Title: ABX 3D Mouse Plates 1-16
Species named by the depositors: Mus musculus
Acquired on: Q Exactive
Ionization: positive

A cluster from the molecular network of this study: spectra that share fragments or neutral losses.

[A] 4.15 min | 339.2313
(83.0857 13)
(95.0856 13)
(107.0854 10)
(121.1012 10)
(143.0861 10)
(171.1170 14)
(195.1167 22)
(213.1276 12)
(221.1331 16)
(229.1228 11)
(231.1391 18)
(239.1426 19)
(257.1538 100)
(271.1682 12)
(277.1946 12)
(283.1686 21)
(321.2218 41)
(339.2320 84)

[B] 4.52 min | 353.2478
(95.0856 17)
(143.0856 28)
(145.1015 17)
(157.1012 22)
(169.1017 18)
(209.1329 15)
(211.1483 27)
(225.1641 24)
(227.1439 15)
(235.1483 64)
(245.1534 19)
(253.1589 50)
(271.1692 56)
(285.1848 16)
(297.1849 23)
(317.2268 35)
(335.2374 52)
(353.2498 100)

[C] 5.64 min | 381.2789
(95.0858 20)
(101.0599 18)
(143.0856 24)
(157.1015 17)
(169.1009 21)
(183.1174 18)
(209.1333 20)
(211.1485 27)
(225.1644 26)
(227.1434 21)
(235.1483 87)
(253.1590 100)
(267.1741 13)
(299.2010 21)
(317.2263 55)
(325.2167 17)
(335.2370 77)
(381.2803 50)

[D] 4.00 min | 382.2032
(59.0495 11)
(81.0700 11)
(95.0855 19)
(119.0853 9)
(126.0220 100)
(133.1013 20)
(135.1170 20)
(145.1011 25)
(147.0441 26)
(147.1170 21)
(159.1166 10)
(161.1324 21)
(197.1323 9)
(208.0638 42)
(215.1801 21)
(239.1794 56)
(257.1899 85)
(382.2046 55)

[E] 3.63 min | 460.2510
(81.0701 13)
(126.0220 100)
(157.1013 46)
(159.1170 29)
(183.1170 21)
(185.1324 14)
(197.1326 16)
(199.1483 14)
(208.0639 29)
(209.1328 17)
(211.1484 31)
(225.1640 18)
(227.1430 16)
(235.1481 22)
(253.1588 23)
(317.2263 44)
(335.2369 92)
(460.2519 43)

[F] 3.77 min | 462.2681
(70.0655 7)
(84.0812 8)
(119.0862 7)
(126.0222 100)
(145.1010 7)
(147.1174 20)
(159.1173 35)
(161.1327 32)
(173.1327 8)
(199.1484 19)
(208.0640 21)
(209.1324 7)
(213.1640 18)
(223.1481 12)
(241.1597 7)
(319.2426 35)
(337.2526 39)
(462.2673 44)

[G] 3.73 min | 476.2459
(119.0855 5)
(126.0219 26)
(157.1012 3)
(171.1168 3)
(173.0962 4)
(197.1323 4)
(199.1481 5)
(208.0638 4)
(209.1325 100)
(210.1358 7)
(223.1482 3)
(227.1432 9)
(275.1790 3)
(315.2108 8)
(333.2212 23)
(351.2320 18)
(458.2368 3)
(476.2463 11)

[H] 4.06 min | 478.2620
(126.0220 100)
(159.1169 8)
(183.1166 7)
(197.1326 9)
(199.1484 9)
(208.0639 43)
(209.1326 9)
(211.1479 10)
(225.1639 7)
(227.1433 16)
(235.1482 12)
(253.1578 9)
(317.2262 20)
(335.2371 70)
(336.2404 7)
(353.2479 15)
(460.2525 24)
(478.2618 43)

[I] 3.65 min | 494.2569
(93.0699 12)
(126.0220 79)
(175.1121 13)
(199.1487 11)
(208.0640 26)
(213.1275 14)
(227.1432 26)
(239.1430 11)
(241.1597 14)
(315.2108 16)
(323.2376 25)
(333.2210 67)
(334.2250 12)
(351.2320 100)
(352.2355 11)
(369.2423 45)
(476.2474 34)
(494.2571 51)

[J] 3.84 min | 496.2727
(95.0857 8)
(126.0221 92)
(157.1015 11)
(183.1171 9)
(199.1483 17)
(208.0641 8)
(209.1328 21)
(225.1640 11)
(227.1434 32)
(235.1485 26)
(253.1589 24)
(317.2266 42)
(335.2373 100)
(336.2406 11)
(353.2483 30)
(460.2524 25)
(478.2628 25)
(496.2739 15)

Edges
J - H: 18.0107 (+H2O)
H - E: 18.0110 (+H2O)
I - H: 15.9949 (+O)
H - G: 2.0161 (+H2)
F - E: 2.0171 (+H2)
E - B: 107.0032 (+C2H5NO2S)
E - D: 78.0478 (+C6H6)
C - B: 28.0310 (+C2H4)
B - A: 14.0165 (+CH2)

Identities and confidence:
H: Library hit: CC12CCC(=O)CC1CC(O)C1C2CC(O)C2(C)C(C(C)CCC(=O)NCCS(=O)(=O)O)CCC12; C26H43NO7S; [M+H-2H2O]+. No standard was run, so an isomer is possible.
J: Composition C26H42NO6S+; not identified further.
E: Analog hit: Taurodeoxycholic acid | CC(CCC(=O)NCCS(=O)(=O)O)C1CCC2C3CCC4CC(O)CCC4(C)C3CC(O)C12C | [M+H-2H2O]+ | delta -4.0313 | -H4. That gives C26H38NO4S+. Treat the relationship as a lead only.
I: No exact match. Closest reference: a known compound, CC(CCC(=O)NCCS(=O)(=O)O)C1CCC2C3C(O)CC4CC(=O)CCC4(C)C3CC(O)C12C ([M+H-2H2O]+ 478.2622), shifted by +15.9949 (+O). That gives C26H40NO6S+. The scaffold is a hypothesis.
G: Composition C26H38NO5S+; not identified further.
F: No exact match. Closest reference: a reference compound, CC(CCC(=O)NCCS(=O)(=O)O)C1CCC2C3CCC4CCCCC4(C)C3CC(O)C12C ([M+H-H2O]+ 466.2986), shifted by -4.0313 (-H4). Ion formula C26H40NO4S+. The link is tentative.
B: Composition C24H33O2+; not identified further. Class: Steroids and steroid derivatives.
D: Composition C20H32NO4S+; not identified further. Class: Fatty Acyls.
C: Ion formula probably C26H37O2+. This ion alone may not settle the call.
A: Ion formula probably C23H31O2+.
